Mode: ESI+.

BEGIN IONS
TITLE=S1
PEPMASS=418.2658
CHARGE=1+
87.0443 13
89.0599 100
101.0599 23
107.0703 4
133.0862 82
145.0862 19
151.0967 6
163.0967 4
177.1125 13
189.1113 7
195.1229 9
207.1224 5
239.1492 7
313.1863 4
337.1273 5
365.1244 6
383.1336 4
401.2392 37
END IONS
Ion C17H40NO10+, likely [M+NH4]+ of C17H36O10; structure open. Likely class: Glycerolipids. Estimated probability 0.99. Elutes at 3.3 min.
Assigned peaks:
- m/z 401.2392 C17H37O10+ (loss of NH3)
- m/z 239.1492 C10H23O6+ (loss of C7H17NO4)
- m/z 207.1224 C9H19O5+
- m/z 195.1229 C8H19O5+
- m/z 177.1125 C8H17O4+
- m/z 151.0967 C6H15O4+
- m/z 145.0862 C7H13O3+
- m/z 101.0599 C5H9O2+
- m/z 89.0599 C4H9O2+
- m/z 87.0443 C4H7O2+
Candidates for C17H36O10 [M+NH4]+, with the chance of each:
- 8% OCCOCCOCCOCCOCCOCC(O)COCCOCCO (in silico)
- 7% OCCOCCOCCOCCOCC(O)COCCOCCOCCO (in silico)
- 85% something else

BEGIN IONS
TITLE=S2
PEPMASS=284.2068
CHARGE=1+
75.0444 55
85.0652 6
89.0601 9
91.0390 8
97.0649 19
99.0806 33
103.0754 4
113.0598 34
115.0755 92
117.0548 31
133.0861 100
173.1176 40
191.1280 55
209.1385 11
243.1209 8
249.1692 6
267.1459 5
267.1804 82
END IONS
Ion C12H30NO6+, likely [M+NH4]+ of C12H26O6; structure open. Estimated probability 0.99. Elutes at 3.4 min.
Assigned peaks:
- m/z 267.1804 C12H27O6+ (loss of NH3)
- m/z 249.1692 C12H25O5+ (loss of H2O + NH3)
- m/z 209.1385 C9H21O5+ (loss of C3H9NO)
- m/z 191.1280 C9H19O4+ (loss of C3H11NO2)
- m/z 173.1176 C9H17O3+ (loss of C3H13NO3)
- m/z 117.0548 C5H9O3+ (loss of C7H21NO3)
- m/z 115.0755 C6H11O2+ (loss of C6H19NO4)
- m/z 113.0598 C6H9O2+ (loss of C6H21NO4)
- m/z 99.0806 C6H11O+ (loss of C6H19NO5)
- m/z 97.0649 C6H9O+ (loss of C6H21NO5)
- m/z 91.0390 C3H7O3+ (loss of C9H23NO3)
- m/z 89.0601 C4H9O2+ (loss of C8H21NO4)
- m/z 85.0652 C5H9O+ (loss of C7H21NO5)
- m/z 75.0444 C3H7O2+
Candidates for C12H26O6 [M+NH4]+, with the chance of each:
- 23% 3-[2,3-bis(3-hydroxypropoxy)propoxy]propan-1-ol, OCCCOCC(COCCCO)OCCCO
- 10% 1-[2,3-bis(2-hydroxypropoxy)propoxy]propan-2-ol, CC(O)COCC(COCC(C)O)OCC(C)O
- 67% something else

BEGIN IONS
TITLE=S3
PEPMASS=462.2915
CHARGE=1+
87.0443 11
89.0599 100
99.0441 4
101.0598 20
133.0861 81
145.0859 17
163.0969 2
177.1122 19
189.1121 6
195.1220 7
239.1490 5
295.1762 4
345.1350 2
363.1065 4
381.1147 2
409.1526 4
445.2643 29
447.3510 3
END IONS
Ion C19H44NO11+, likely [M+NH4]+ of C19H40O11; structure open. Estimated probability 0.99. Elutes at 3.6 min.
Assigned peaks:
- m/z 445.2643 C19H41O11+ (loss of NH3)
- m/z 239.1490 C10H23O6+
- m/z 189.1121 C9H17O4+
- m/z 177.1122 C8H17O4+
- m/z 145.0859 C7H13O3+
- m/z 101.0598 C5H9O2+
- m/z 89.0599 C4H9O2+
- m/z 87.0443 C4H7O2+

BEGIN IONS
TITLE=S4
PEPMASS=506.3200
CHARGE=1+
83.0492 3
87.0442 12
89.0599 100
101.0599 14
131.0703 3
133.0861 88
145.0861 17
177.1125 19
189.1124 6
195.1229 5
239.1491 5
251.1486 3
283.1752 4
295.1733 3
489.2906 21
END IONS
Ion C21H48NO12+, likely [M+NH4]+ of C21H44O12; structure open. Estimated probability 0.99. Elutes at 3.8 min.
Assigned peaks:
- m/z 489.2906 C21H45O12+ (loss of NH3)
- m/z 239.1491 C10H23O6+
- m/z 195.1229 C8H19O5+
- m/z 189.1124 C9H17O4+
- m/z 177.1125 C8H17O4+
- m/z 145.0861 C7H13O3+
- m/z 101.0599 C5H9O2+
- m/z 89.0599 C4H9O2+
- m/z 87.0442 C4H7O2+
Candidates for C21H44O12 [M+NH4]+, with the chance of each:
- 6% OCCOCCOCCOCCOCCOCC(O)COCCOCCOCCOCCO (in silico)
- 6% OCCOCCOCCOCCOCCOCCOCC(O)COCCOCCOCCO (in silico)
- 88% something else

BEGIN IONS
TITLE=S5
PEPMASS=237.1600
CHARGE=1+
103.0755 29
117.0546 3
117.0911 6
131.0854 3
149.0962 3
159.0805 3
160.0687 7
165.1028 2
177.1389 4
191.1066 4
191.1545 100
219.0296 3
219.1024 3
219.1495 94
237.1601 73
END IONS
Ion C13H21N2O2+, likely [M+H]+ of C13H20N2O2; structure open. Estimated probability 0.83. Elutes at 3.9 min.
Assigned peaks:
- m/z 237.1601 C13H21N2O2+ precursor
- m/z 219.1495 C13H19N2O+ (loss of H2O)
- m/z 191.1545 C12H19N2+ (loss of CH2O2)
- m/z 177.1389 C11H17N2+ (loss of C2H4O2)
- m/z 117.0911 C6H13O2+ (loss of C7H8N2)
- m/z 103.0755 C5H11O2+ (loss of C8H10N2)

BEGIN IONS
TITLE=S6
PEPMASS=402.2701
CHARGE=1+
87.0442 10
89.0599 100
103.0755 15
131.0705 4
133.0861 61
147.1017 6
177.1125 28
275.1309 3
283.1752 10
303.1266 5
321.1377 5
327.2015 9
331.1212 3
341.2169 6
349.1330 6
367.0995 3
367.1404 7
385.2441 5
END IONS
Ion C17H40NO9+, likely [M+NH4]+ of C17H36O9; structure open. Likely class: Organooxygen compounds. Estimated probability 0.99. Elutes at 4.0 min.
Assigned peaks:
- m/z 385.2441 C17H37O9+ (loss of NH3)
- m/z 341.2169 C15H33O8+ (loss of C2H7NO)
- m/z 327.2015 C14H31O8+ (loss of C3H9NO)
- m/z 283.1752 C12H27O7+ (loss of C5H13NO2)
- m/z 177.1125 C8H17O4+
- m/z 147.1017 C7H15O3+
- m/z 103.0755 C5H11O2+
- m/z 89.0599 C4H9O2+
- m/z 87.0442 C4H7O2+

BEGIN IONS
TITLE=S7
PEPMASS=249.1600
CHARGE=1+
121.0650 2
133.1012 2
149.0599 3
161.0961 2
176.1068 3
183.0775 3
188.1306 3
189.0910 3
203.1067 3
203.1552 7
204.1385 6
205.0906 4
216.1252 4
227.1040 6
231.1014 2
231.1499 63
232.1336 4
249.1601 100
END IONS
Ion formula C14H21N2O2+; adduct and structure open. Estimated probability 0.97. Elutes at 4.1 min.
Assigned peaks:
- m/z 249.1601 C14H21N2O2+ precursor
- m/z 232.1336 C14H18NO2+ (loss of NH3)
- m/z 231.1499 C14H19N2O+ (loss of H2O)
- m/z 204.1385 C13H18NO+ (loss of CH3NO)
- m/z 203.1552 C13H19N2+ (loss of CH2O2)
- m/z 203.1067 C13H15O2+ (loss of CH6N2)
- m/z 189.0910 C12H13O2+ (loss of C2H8N2)
- m/z 176.1068 C11H14NO+ (loss of C3H7NO)
- m/z 149.0599 C9H9O2+ (loss of C5H12N2)

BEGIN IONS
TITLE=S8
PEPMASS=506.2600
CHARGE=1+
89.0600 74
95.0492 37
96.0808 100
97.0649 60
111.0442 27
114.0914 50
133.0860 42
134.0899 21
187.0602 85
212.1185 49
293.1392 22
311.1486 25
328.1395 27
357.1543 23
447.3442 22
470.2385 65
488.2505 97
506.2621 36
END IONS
Ion C23H40NO11+, likely [M+H]+ of C23H39NO11; structure open. Estimated probability 0.96. Elutes at 4.1 min.
Assigned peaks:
- m/z 506.2621 C23H40NO11+ precursor
- m/z 488.2505 C23H38NO10+ (loss of H2O)
- m/z 470.2385 C23H36NO9+ (loss of 2 H2O)
- m/z 357.1543 C17H25O8+ (loss of C6H15NO3)
- m/z 328.1395 C15H22NO7+ (loss of C8H18O4)
- m/z 311.1486 C16H23O6+ (loss of C7H17NO5)
- m/z 187.0602 C8H11O5+
- m/z 114.0914 C6H12NO+
- m/z 111.0442 C6H7O2+
- m/z 97.0649 C6H9O+
- m/z 96.0808 C6H10N+
- m/z 95.0492 C6H7O+
- m/z 89.0600 C4H9O2+

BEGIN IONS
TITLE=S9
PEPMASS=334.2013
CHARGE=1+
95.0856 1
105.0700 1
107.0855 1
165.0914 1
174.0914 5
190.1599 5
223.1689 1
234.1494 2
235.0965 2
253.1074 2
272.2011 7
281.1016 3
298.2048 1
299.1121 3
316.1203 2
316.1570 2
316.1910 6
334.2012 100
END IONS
Tentative composition C19H28NO4+. Estimated probability 0.85. Elutes at 4.1 min.
Assigned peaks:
- m/z 334.2012 C19H28NO4+ precursor
- m/z 316.1910 C19H26NO3+ (loss of H2O)
- m/z 272.2011 C18H26NO+ (loss of CH2O3)
- m/z 235.0965 C13H15O4+ (loss of C6H13N)
- m/z 234.1494 C14H20NO2+ (loss of C5H8O2)
- m/z 223.1689 C14H23O2+ (loss of C5H5NO2)
- m/z 190.1599 C13H20N+ (loss of C6H8O4)
- m/z 174.0914 C11H12NO+ (loss of C8H16O3)
- m/z 165.0914 C10H13O2+ (loss of C9H15NO2)
- m/z 107.0855 C8H11+
- m/z 105.0700 C8H9+
- m/z 95.0856 C7H11+

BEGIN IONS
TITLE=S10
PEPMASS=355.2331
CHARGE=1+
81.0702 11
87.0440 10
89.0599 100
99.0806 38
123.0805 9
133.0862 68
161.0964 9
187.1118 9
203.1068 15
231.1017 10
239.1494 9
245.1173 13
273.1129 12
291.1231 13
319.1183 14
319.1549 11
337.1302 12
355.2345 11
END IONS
Ion C16H35O8+, likely [M+H]+ of C16H34O8; structure open. Estimated probability 0.95. Elutes at 4.2 min.
Assigned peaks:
- m/z 355.2345 C16H35O8+ precursor
- m/z 239.1494 C10H23O6+ (loss of C6H12O2)
- m/z 187.1118 C13H15O+ (loss of C3H20O7)
- m/z 161.0964 C11H13O+ (loss of C5H22O7)
- m/z 123.0805 C8H11O+
- m/z 99.0806 C6H11O+
- m/z 89.0599 C4H9O2+
- m/z 87.0440 C4H7O2+
- m/z 81.0702 C6H9+

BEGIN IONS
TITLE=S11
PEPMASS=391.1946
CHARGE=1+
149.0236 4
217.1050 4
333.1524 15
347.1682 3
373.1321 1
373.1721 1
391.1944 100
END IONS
Ion C16H32NaO9+, likely [M+Na]+ of C16H32O9; structure open. Another ion of the same compound would help confirm this. Estimated probability 0.92. Elutes at 4.2 min.
Assigned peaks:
- m/z 391.1944 C16H32NaO9+ precursor
- m/z 347.1682 C14H28NaO8+ (loss of C2H4O)
- m/z 333.1524 C13H26NaO8+ (loss of C3H6O)
- m/z 217.1050 C8H18NaO5+ (loss of C8H14O4)
- m/z 149.0236 C8H5O3+

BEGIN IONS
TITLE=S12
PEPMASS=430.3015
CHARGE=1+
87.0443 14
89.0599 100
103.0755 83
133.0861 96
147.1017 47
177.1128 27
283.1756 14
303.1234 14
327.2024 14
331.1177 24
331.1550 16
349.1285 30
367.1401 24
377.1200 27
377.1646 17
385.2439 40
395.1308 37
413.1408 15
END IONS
Ion C19H44NO9+, likely [M+NH4]+ of C19H40O9; structure open. Likely class: Organooxygen compounds. Estimated probability 0.95. Elutes at 4.2 min.
Assigned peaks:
- m/z 385.2439 C17H37O9+ (loss of C2H7N)
- m/z 327.2024 C14H31O8+ (loss of C5H13NO)
- m/z 283.1756 C12H27O7+ (loss of C7H17NO2)
- m/z 177.1128 C8H17O4+
- m/z 147.1017 C7H15O3+
- m/z 103.0755 C5H11O2+
- m/z 89.0599 C4H9O2+
- m/z 87.0443 C4H7O2+

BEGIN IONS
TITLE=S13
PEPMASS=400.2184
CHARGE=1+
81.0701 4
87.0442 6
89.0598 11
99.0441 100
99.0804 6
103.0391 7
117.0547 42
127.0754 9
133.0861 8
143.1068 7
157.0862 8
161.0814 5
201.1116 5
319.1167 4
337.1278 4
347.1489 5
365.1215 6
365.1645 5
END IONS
Ion C16H34NO10+, likely [M+NH4]+ of C16H30O10; structure open. Estimated probability 0.90. Elutes at 4.5 min.
Assigned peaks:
- m/z 201.1116 C10H17O4+ (loss of C6H17NO6)
- m/z 161.0814 C7H13O4+
- m/z 157.0862 C8H13O3+
- m/z 143.1068 C8H15O2+
- m/z 127.0754 C7H11O2+
- m/z 117.0547 C5H9O3+
- m/z 103.0391 C4H7O3+
- m/z 99.0804 C6H11O+
- m/z 99.0441 C5H7O2+
- m/z 89.0598 C4H9O2+
- m/z 87.0442 C4H7O2+
- m/z 81.0701 C6H9+
Candidates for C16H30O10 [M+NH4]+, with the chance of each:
- 10% O=C(O)CCOCCOCCOCCOCCOCCOCCC(=O)O
- 90% something else

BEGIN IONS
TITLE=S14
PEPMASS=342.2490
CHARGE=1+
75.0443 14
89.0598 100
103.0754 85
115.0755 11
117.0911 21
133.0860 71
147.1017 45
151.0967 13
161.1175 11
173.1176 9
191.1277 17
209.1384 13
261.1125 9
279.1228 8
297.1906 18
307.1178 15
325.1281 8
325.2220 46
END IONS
Ion C15H36NO7+, likely [M+NH4]+ of C15H32O7; structure open. Likely class: Organooxygen compounds. Estimated probability 0.93. Elutes at 4.5 min.
Assigned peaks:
- m/z 325.2220 C15H33O7+ (loss of NH3)
- m/z 297.1906 C13H29O7+ (loss of C2H7N)
- m/z 209.1384 C9H21O5+ (loss of C6H15NO2)
- m/z 173.1176 C9H17O3+ (loss of C6H19NO4)
- m/z 161.1175 C8H17O3+ (loss of C7H19NO4)
- m/z 151.0967 C6H15O4+ (loss of C9H21NO3)
- m/z 147.1017 C7H15O3+ (loss of C8H21NO4)
- m/z 117.0911 C6H13O2+
- m/z 115.0755 C6H11O2+
- m/z 103.0754 C5H11O2+
- m/z 89.0598 C4H9O2+
- m/z 75.0443 C3H7O2+

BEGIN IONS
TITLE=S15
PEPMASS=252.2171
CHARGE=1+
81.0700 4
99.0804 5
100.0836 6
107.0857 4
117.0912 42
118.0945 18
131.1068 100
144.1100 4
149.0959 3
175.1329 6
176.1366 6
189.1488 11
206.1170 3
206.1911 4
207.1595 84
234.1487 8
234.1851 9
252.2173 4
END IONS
Ion C12H30NO4+, likely [M+NH4]+ of C12H26O4; structure open. Likely class: Organooxygen compounds. Estimated probability 0.92. Elutes at 4.5 min.
Assigned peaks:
- m/z 252.2173 C12H30NO4+ precursor
- m/z 207.1595 C10H23O4+ (loss of C2H7N)
- m/z 189.1488 C10H21O3+ (loss of C2H9NO)
- m/z 175.1329 C9H19O3+ (loss of C3H11NO)
- m/z 131.1068 C7H15O2+ (loss of C5H15NO2)
- m/z 117.0912 C6H13O2+ (loss of C6H17NO2)
- m/z 99.0804 C6H11O+ (loss of C6H19NO3)
- m/z 81.0700 C6H9+ (loss of C6H21NO4)

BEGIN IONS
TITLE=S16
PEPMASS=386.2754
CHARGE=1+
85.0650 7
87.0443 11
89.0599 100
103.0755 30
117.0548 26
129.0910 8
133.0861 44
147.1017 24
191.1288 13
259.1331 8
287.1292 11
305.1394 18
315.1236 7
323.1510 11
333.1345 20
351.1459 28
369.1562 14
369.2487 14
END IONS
Ion C17H40NO8+, likely [M+NH4]+ of C17H36O8; structure open. Likely class: Organooxygen compounds. Estimated probability 0.97. Elutes at 4.7 min.
Assigned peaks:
- m/z 369.2487 C17H37O8+ (loss of NH3)
- m/z 191.1288 C9H19O4+ (loss of C8H21NO4)
- m/z 147.1017 C7H15O3+
- m/z 129.0910 C7H13O2+
- m/z 117.0548 C5H9O3+
- m/z 103.0755 C5H11O2+
- m/z 89.0599 C4H9O2+
- m/z 87.0443 C4H7O2+
- m/z 85.0650 C5H9O+

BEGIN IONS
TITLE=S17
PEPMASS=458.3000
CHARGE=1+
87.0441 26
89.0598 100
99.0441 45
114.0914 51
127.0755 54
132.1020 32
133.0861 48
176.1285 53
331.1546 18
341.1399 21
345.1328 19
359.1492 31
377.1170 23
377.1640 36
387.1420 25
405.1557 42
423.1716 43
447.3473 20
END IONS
Ion formula C24H41N3NaO4+; adduct and structure open. Another ion of the same compound would help confirm this. Estimated probability 0.91. Elutes at 4.7 min.
Assigned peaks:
- m/z 176.1285 C8H18NO3+
- m/z 132.1020 C6H14NO2+
- m/z 127.0755 C7H11O2+
- m/z 114.0914 C6H12NO+
- m/z 99.0441 C5H7O2+
- m/z 87.0441 C4H7O2+

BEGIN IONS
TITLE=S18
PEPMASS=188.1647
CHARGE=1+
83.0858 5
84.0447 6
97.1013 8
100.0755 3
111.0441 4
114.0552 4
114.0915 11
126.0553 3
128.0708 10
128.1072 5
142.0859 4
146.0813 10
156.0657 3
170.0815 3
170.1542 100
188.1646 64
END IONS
Ion C10H22NO2+, likely [M+H]+ of C10H21NO2; structure open. Estimated probability 0.93. Elutes at 4.7 min.
Assigned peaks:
- m/z 188.1646 C10H22NO2+ precursor
- m/z 170.1542 C10H20NO+ (loss of H2O)
- m/z 128.1072 C7H14NO+ (loss of C3H8O)
- m/z 114.0915 C6H12NO+ (loss of C4H10O)
- m/z 97.1013 C7H13+ (loss of C3H9NO2)
- m/z 84.0447 C4H6NO+ (loss of C6H16O)
- m/z 83.0858 C6H11+ (loss of C4H11NO2)

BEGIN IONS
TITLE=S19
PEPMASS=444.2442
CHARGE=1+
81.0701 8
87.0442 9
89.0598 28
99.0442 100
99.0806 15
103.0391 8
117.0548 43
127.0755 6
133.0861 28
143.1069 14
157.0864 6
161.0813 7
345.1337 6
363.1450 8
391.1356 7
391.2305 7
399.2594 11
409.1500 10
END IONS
Ion C18H38NO11+, likely [M+NH4]+ of C18H34O11; structure open. Estimated probability 0.94. Elutes at 4.7 min.
Assigned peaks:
- m/z 161.0813 C7H13O4+
- m/z 157.0864 C8H13O3+
- m/z 143.1069 C8H15O2+
- m/z 127.0755 C7H11O2+
- m/z 117.0548 C5H9O3+
- m/z 103.0391 C4H7O3+
- m/z 99.0806 C6H11O+
- m/z 99.0442 C5H7O2+
- m/z 89.0598 C4H9O2+
- m/z 87.0442 C4H7O2+
- m/z 81.0701 C6H9+
Candidates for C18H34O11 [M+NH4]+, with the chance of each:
- 12% O=C(O)CCOCCOCCOCCOCCOCCOCCOCCC(=O)O
- 88% something else

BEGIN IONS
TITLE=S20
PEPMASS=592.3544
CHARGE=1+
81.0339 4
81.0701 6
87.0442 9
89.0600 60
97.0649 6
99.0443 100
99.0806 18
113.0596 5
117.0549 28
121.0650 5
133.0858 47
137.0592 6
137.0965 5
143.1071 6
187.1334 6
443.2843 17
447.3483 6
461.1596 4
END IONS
Ion C25H54NO14+, likely [M+NH4]+ of C25H50O14; structure open. Likely class: Carboxylic acids and derivatives. Estimated probability 0.93. Elutes at 4.7 min.
Assigned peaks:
- m/z 187.1334 C10H19O3+
- m/z 143.1071 C8H15O2+
- m/z 137.0965 C9H13O+
- m/z 137.0592 C8H9O2+
- m/z 121.0650 C8H9O+
- m/z 117.0549 C5H9O3+
- m/z 113.0596 C6H9O2+
- m/z 99.0806 C6H11O+
- m/z 99.0443 C5H7O2+
- m/z 97.0649 C6H9O+
- m/z 89.0600 C4H9O2+
- m/z 87.0442 C4H7O2+
- m/z 81.0701 C6H9+
- m/z 81.0339 C5H5O+
Candidates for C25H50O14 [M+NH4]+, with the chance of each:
- 9% O=C(O)CCOCCOCCOCCOCCOCCOCCOCCOCCOCCOCCOCCO
- 4% COC(=O)COCCOCCOCCOCCOCCOCCOCCOCCOCCOCCOCCO
- 3% O=C(CCOCCOCCOCCOCCOCCOCCO)OCCOCCOCCOCCOCCO (in silico)
- 84% something else

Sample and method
Source given for the study: environmental samples
MS platform: Q Exactive
Study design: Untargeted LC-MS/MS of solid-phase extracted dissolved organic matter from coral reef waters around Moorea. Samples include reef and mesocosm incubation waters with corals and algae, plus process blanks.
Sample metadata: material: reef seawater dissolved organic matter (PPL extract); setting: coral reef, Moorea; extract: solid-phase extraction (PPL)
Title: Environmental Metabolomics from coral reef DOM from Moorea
